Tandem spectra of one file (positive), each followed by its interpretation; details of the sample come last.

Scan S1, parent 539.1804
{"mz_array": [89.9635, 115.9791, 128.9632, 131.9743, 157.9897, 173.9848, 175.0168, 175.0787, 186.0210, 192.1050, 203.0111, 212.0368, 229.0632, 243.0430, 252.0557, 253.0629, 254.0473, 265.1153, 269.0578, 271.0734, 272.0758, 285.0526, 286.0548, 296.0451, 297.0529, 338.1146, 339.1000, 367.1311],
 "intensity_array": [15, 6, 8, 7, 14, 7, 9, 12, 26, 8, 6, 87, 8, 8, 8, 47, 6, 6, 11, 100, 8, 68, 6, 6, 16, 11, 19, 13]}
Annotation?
Unassigned. It comes off at 1.7 min.

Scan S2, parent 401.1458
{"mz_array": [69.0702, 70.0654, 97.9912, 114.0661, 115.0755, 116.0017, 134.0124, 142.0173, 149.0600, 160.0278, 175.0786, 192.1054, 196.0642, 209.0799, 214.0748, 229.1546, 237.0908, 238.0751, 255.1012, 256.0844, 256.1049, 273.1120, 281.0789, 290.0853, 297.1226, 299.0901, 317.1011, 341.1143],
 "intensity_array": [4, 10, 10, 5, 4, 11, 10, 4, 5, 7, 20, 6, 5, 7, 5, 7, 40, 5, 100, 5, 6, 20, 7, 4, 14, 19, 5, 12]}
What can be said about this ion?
Not annotated. It comes off at 1.8 min.

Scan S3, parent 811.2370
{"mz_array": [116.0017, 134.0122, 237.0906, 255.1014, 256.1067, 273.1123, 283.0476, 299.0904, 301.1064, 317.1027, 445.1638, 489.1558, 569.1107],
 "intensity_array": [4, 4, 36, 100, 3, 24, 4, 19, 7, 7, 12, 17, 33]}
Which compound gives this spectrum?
No confident match or formula. It comes off at 1.8 min.

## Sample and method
Species: Homo sapiens
Instrument: Q Exactive
Preparation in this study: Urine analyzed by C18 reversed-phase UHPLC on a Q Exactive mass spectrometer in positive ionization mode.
Clinical group: type 1 diabetes
Material: urine
Method: C18 RP-UHPLC positive mode, Q Exactive
Project: SEED Grants - - Urine
Accession: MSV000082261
